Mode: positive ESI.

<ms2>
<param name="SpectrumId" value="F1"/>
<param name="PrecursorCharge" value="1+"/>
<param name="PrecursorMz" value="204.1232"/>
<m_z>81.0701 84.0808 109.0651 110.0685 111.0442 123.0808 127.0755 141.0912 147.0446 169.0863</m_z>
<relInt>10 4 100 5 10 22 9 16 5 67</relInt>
<label>"C6H9+" "" "C7H9O+" "" "C6H7O2+" "" "C7H11O2+" "C8H13O2+" "" "C9H13O3+"</label>
</ms2>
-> Ion formula C9H18NO4+; adduct and structure open. Class: Lactones. Estimated probability 1.00. Elutes at 1.3 min.

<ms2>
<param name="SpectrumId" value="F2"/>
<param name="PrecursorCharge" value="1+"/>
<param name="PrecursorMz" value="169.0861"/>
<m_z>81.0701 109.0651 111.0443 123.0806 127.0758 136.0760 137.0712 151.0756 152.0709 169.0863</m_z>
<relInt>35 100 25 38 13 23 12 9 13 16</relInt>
<label>"C6H9+" "C7H9O+" "C6H7O2+" "" "C7H11O2+" "" "" "C9H11O2+" "" "C9H13O3+ (precursor)"</label>
</ms2>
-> Likely formula C9H12O3 ([M+H]+, ion C9H13O3+). Estimated probability 0.92. Elutes at 1.3 min.
Chance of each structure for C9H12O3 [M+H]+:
  0.22 3-methyl-2-(3-oxobutyl)-2H-furan-5-one, CC(=O)CCC1OC(=O)C=C1C
  0.10 3,5-dimethyl-5-(2-oxopropyl)furan-2-one, CC(=O)CC1(C)C=C(C)C(=O)O1
  0.05 CC(=O)CCC1=C(C)COC1=O (in silico)
  0.63 none of these

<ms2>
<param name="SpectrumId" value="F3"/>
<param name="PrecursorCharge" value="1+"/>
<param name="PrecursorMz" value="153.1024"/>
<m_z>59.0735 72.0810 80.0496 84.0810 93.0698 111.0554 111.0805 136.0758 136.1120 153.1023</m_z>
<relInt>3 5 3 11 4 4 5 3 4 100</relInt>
<label>"" "C4H10N+" "C5H6N+" "C5H10N+" "C7H9+" "C5H7N2O+" "C7H11O+" "C8H10NO+" "" "C8H13N2O+ (precursor)"</label>
</ms2>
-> Ion formula C8H13N2O+; adduct and structure open. Estimated probability 0.97. Elutes at 1.3 min.

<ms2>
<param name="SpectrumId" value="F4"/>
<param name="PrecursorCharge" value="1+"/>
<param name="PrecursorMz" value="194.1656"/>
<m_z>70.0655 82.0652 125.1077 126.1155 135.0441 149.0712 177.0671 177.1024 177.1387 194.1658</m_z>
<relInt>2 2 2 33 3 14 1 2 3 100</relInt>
<label>"C4H8N+" "C5H8N+" "C7H13N2+" "" "" "" "" "" "C11H17N2+" "C11H20N3+ (precursor)"</label>
</ms2>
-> Ion formula C11H20N3+; adduct and structure open. Another ion of the same compound would help confirm this. Estimated probability 0.91. Elutes at 1.4 min.

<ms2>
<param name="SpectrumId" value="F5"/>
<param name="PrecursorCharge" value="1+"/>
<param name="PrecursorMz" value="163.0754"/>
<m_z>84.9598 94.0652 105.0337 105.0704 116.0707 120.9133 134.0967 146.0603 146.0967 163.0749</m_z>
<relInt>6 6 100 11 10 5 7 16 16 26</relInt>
<label>"" "" "C7H5O+" "C8H9+" "" "" "" "" "" "C10H11O2+ (precursor)"</label>
</ms2>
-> Ion formula C10H11O2+; adduct and structure open. Estimated probability 1.00. Elutes at 1.4 min.
Chance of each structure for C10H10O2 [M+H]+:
  0.27 Benzoylacetone, CC(=O)CC(=O)c1ccccc1
  0.06 Allyl benzoate, C=CCOC(=O)c1ccccc1
  0.67 none of these

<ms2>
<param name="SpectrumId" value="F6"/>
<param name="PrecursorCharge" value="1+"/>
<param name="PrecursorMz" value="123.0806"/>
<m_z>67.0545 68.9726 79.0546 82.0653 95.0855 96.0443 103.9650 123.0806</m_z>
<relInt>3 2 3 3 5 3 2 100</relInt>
<label>"C5H7+" "" "C6H7+" "" "C7H11+" "" "" ""</label>
</ms2>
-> Ion formula C8H11O+; adduct and structure open. Estimated probability 0.99. Elutes at 1.4 min.
Chance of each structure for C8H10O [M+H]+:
  0.04 3-cyclopent-3-en-1-ylprop-2-enal, O=CC=CC1CC=CC1
  0.04 2-ethylidenehexa-3,4-dienal, CC=C=CC(C=O)=CC
  0.04 3-(cyclopenten-1-yl)prop-2-enal, O=CC=CC1=CCCC1
  0.88 none of these

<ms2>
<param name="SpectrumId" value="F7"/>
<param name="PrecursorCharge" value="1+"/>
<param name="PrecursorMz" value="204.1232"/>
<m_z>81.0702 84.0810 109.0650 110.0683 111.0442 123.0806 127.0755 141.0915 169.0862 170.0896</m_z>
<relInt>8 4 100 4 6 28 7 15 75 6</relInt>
<label>"C6H9+" "" "C7H9O+" "" "C6H7O2+" "" "C7H11O2+" "C8H13O2+" "C9H13O3+" ""</label>
</ms2>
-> Ion formula C9H18NO4+; adduct and structure open. Class: Lactones. Estimated probability 1.00. Elutes at 1.4 min.

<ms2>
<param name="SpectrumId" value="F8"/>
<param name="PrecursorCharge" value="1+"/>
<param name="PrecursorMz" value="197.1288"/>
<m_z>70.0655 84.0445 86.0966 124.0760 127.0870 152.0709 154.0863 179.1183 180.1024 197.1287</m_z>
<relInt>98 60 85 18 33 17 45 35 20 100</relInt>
<label>"C4H8N+" "C4H6NO+" "C5H12N+" "C7H10NO+" "C6H11N2O+" "C8H10NO2+" "C8H12NO2+" "C10H15N2O+" "C10H14NO2+" "C10H17N2O2+ (precursor)"</label>
</ms2>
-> Ion formula C10H17N2O2+; adduct and structure open. Estimated probability 0.99. Elutes at 1.4 min.

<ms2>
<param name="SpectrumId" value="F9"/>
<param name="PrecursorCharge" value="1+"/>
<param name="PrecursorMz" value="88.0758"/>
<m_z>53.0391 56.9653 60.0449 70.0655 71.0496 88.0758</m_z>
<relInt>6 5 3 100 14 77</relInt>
<label>"C4H5+" "" "" "C4H8N+" "C4H7O+" "C4H10NO+ (precursor)"</label>
</ms2>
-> Likely formula C4H9NO ([M+H]+, ion C4H10NO+). Estimated probability 0.95. Elutes at 1.4 min.
Chance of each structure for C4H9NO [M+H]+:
  0.12 3-iminobutan-2-ol, CC(=N)C(C)O
  0.08 4-iminobutan-2-ol, CC(O)CC=N
  0.05 4-iminobutan-1-ol, N=CCCCO
  0.75 none of these

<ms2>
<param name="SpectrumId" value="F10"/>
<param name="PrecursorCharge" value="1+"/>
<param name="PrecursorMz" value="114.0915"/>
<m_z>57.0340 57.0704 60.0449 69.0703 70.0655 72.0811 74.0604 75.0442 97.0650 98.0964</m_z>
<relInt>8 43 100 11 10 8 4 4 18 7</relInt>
<label>"C3H5O+" "C4H9+" "C2H6NO+" "C5H9+" "C4H8N+" "C4H10N+" "C3H8NO+" "" "C6H9O+" ""</label>
</ms2>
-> Ion formula C6H12NO+; adduct and structure open. Estimated probability 1.00. Elutes at 1.5 min.

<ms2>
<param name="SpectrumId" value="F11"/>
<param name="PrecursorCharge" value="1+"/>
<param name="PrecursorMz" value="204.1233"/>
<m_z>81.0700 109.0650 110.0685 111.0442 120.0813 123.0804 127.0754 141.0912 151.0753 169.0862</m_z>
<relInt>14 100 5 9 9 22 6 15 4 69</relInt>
<label>"C6H9+" "C7H9O+" "" "C6H7O2+" "" "" "C7H11O2+" "C8H13O2+" "" "C9H13O3+"</label>
</ms2>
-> Ion formula C9H18NO4+; adduct and structure open. Class: Lactones. Estimated probability 1.00. Elutes at 1.5 min.

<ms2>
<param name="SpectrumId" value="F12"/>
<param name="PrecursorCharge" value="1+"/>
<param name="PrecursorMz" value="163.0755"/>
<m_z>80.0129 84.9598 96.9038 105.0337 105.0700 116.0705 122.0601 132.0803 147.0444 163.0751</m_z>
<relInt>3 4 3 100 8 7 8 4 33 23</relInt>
<label>"" "" "" "C7H5O+" "C8H9+" "" "" "" "C9H7O2+" "C10H11O2+ (precursor)"</label>
</ms2>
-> Likely formula C10H10O2 ([M+H]+, ion C10H11O2+). Estimated probability 0.99. Elutes at 1.5 min.
Chance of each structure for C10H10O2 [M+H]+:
  0.41 Benzoylacetone, CC(=O)CC(=O)c1ccccc1
  0.23 3-methyl-4H-chromen-5-ol, CC1=COc2cccc(O)c2C1
  0.09 1-(7-methoxycyclohepta-1,3,4,6-tetraen-1-yl)ethanone, COC1=CC=C=CC=C1C(C)=O
  0.27 none of these

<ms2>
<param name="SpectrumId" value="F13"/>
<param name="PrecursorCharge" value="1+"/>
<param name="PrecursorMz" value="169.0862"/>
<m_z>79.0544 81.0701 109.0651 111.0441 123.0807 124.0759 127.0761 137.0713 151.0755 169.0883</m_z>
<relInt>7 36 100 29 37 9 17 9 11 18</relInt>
<label>"C6H7+" "C6H9+" "C7H9O+" "C6H7O2+" "" "" "C7H11O2+" "" "C9H11O2+" "C9H13O3+ (precursor)"</label>
</ms2>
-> Ion formula C9H13O3+; adduct and structure open. Estimated probability 1.00. Elutes at 1.5 min.

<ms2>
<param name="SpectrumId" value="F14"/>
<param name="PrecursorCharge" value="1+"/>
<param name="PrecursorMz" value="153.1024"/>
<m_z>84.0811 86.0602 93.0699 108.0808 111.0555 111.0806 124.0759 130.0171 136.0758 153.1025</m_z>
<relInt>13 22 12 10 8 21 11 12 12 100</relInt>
<label>"C5H10N+" "C4H8NO+" "C7H9+" "C7H10N+" "C5H7N2O+" "C7H11O+" "C7H10NO+" "" "C8H10NO+" "C8H13N2O+ (precursor)"</label>
</ms2>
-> Ion formula C8H13N2O+; adduct and structure open. Estimated probability 0.99. Elutes at 1.5 min.

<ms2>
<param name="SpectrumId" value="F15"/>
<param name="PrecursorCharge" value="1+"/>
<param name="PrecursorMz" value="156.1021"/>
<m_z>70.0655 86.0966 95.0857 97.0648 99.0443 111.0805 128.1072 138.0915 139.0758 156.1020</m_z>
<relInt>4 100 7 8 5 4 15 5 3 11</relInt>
<label>"C4H8N+" "C5H12N+" "C7H11+" "C6H9O+" "C5H7O2+" "C7H11O+" "C7H14NO+" "C8H12NO+" "" "C8H14NO2+ (precursor)"</label>
</ms2>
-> Likely formula C8H13NO2 ([M+H]+, ion C8H14NO2+). Estimated probability 0.88. Elutes at 1.5 min.

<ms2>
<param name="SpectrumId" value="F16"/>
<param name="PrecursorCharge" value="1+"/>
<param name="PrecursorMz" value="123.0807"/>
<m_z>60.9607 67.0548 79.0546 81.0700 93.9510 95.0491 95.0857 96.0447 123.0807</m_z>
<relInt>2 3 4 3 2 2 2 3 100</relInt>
<label>"" "C5H7+" "C6H7+" "C6H9+" "" "C6H7O+" "C7H11+" "" ""</label>
</ms2>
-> Likely formula C8H10O ([M+H]+, ion C8H11O+). Estimated probability 0.92. Elutes at 1.6 min.
Chance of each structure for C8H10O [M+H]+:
  0.17 4-Ethylphenol, CCc1ccc(O)cc1
  0.05 2-Ethylphenol, CCc1ccccc1O
  0.05 3-Ethylphenol, CCc1cccc(O)c1
  0.73 none of these

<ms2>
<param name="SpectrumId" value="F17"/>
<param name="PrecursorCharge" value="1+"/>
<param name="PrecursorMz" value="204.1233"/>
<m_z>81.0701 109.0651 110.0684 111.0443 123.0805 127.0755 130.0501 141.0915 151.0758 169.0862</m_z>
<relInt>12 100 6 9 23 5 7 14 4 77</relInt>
<label>"C6H9+" "C7H9O+" "" "C6H7O2+" "" "C7H11O2+" "" "C8H13O2+" "" "C9H13O3+"</label>
</ms2>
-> Ion formula C9H18NO4+; adduct and structure open. Class: Lactones. Estimated probability 1.00. Elutes at 1.6 min.

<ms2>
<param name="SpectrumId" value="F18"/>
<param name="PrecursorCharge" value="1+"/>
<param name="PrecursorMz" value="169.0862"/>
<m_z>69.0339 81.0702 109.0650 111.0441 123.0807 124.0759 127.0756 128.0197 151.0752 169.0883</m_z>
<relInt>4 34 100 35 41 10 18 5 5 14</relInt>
<label>"" "C6H9+" "C7H9O+" "C6H7O2+" "" "" "C7H11O2+" "" "C9H11O2+" ""</label>
</ms2>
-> Ion formula C9H13O3+; adduct and structure open. Estimated probability 1.00. Elutes at 1.6 min.

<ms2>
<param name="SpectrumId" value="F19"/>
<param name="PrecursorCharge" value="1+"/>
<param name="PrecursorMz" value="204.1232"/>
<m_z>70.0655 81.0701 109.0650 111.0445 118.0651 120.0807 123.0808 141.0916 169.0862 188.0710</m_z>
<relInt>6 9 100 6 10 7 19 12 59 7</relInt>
<label>"" "C6H9+" "C7H9O+" "C6H7O2+" "" "" "" "C8H13O2+" "C9H13O3+" ""</label>
</ms2>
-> Likely formula C9H14O4 ([M+NH4]+, ion C9H18NO4+). Class: Lactones. Estimated probability 0.96. Elutes at 1.7 min.
Chance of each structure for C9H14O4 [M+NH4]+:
  0.06 3-(2,2-dimethyl-5-oxooxolan-3-yl)propanoic acid, CC1(C)OC(=O)CC1CCC(=O)O
  0.04 3-hydroxy-5,5-dimethyl-3-(2-oxopropyl)oxolan-2-one, CC(=O)CC1(O)CC(C)(C)OC1=O
  0.90 none of these

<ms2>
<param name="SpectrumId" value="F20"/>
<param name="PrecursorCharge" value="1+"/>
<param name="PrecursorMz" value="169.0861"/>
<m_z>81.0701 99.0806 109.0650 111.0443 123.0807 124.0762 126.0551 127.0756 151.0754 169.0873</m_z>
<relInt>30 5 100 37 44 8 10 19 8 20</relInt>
<label>"C6H9+" "C6H11O+" "C7H9O+" "C6H7O2+" "" "" "" "C7H11O2+" "C9H11O2+" "C9H13O3+ (precursor)"</label>
</ms2>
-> Ion formula C9H13O3+; adduct and structure open. Estimated probability 1.00. Elutes at 1.7 min.

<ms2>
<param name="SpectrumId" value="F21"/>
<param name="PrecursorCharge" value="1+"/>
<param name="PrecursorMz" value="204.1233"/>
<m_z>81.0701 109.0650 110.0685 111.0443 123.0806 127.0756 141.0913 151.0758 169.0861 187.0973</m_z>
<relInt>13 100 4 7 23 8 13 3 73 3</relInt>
<label>"C6H9+" "C7H9O+" "" "C6H7O2+" "" "C7H11O2+" "C8H13O2+" "" "C9H13O3+" ""</label>
</ms2>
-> Ion formula C9H18NO4+; adduct and structure open. Class: Lactones. Estimated probability 1.00. Elutes at 1.7 min.

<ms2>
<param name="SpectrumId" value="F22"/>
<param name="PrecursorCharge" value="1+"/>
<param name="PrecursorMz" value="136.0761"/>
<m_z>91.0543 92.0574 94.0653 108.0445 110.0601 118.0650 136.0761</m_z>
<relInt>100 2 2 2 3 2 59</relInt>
<label>"C7H7+" "" "" "" "" "" "C8H10NO+ (precursor)"</label>
</ms2>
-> Ion formula C8H10NO+; adduct and structure open. Class: Benzene and substituted derivatives. Estimated probability 1.00. Elutes at 1.8 min.

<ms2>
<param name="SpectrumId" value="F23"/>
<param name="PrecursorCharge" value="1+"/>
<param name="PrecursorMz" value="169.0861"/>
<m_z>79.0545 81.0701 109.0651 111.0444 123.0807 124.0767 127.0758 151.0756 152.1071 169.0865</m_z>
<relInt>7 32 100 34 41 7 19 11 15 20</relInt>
<label>"C6H7+" "C6H9+" "C7H9O+" "C6H7O2+" "" "" "C7H11O2+" "C9H11O2+" "" "C9H13O3+ (precursor)"</label>
</ms2>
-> Ion formula C9H13O3+; adduct and structure open. Estimated probability 1.00. Elutes at 1.8 min.

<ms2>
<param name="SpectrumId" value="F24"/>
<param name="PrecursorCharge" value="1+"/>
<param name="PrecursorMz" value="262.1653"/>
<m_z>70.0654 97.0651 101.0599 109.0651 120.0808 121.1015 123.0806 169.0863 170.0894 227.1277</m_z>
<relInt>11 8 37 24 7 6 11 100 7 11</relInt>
<label>"" "C6H9O+" "C5H9O2+" "C7H9O+" "" "C9H13+" "" "C9H13O3+" "" "C12H19O4+"</label>
</ms2>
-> Likely formula C12H20O5 ([M+NH4]+, ion C12H24NO5+). Estimated probability 0.94. Elutes at 1.8 min.

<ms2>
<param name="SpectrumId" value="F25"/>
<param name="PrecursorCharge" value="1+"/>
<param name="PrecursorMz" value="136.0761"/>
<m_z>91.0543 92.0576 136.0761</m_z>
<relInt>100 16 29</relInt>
<label>"C7H7+" "" "C8H10NO+ (precursor)"</label>
</ms2>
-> Ion formula C8H10NO+; adduct and structure open. Estimated probability 1.00. Elutes at 1.8 min.

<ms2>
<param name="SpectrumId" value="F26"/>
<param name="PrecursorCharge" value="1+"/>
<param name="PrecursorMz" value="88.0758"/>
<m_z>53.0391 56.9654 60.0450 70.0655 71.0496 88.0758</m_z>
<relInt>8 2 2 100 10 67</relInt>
<label>"C4H5+" "" "" "C4H8N+" "C4H7O+" "C4H10NO+ (precursor)"</label>
</ms2>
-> Likely formula C4H9NO ([M+H]+, ion C4H10NO+). Estimated probability 0.86. Elutes at 1.8 min.
Chance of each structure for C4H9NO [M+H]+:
  0.12 3-aminobut-3-en-2-ol, C=C(N)C(C)O
  0.04 1-aminobut-3-en-1-ol, C=CCC(N)O
  0.04 2-methylazetidin-2-ol, CC1(O)CCN1
  0.80 none of these

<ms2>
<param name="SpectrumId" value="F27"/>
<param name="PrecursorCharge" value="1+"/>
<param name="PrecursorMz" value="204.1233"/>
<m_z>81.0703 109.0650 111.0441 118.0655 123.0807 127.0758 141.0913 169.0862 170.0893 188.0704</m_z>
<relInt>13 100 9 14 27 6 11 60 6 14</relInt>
<label>"C6H9+" "C7H9O+" "C6H7O2+" "" "" "C7H11O2+" "C8H13O2+" "C9H13O3+" "" ""</label>
</ms2>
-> Ion formula C9H18NO4+; adduct and structure open. Class: Lactones. Estimated probability 1.00. Elutes at 1.8 min.

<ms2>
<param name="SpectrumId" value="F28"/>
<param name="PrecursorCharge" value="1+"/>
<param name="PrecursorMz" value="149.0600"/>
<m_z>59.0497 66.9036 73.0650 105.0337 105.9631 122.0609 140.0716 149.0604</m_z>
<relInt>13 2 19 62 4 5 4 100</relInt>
<label>"" "" "" "C7H5O+" "" "" "" "C9H9O2+ (precursor)"</label>
</ms2>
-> Ion formula C9H9O2+; adduct and structure open. Estimated probability 0.98. Elutes at 1.8 min.
Chance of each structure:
  0.22 2-Hydroxyethyl benzoate, O=C(OCCO)c1ccccc1 as [M+H-H2O]+
  0.05 Vinyl benzoate, C=COC(=O)c1ccccc1 as [M+H]+
  0.04 Cinnamic acid, O=C(O)C=Cc1ccccc1 as [M+H]+
  0.69 none of these

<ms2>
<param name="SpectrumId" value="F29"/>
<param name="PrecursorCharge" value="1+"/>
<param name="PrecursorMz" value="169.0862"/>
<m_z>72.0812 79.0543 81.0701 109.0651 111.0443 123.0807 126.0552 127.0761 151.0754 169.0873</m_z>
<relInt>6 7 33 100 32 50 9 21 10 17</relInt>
<label>"" "C6H7+" "C6H9+" "C7H9O+" "C6H7O2+" "" "" "C7H11O2+" "C9H11O2+" "C9H13O3+ (precursor)"</label>
</ms2>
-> Ion formula C9H13O3+; adduct and structure open. Estimated probability 1.00. Elutes at 1.9 min.

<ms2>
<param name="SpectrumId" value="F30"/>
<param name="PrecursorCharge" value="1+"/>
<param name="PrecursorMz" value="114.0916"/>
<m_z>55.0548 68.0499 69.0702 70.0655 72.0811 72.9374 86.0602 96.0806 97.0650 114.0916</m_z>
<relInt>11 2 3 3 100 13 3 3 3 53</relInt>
<label>"C4H7+" "" "" "" "C4H10N+" "" "" "" "" "C6H12NO+ (precursor)"</label>
</ms2>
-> Ion formula C6H12NO+; adduct and structure open. Estimated probability 0.99. Elutes at 1.9 min.

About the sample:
Sample origin: Homo sapiens
Mass spectrometer: Q Exactive
Material: tooth crown (enamel and dentin)
Method: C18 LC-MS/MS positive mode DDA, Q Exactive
Treatment: peroxymonosulfate bleaching
Dataset: phase 3 300 human teeth samples
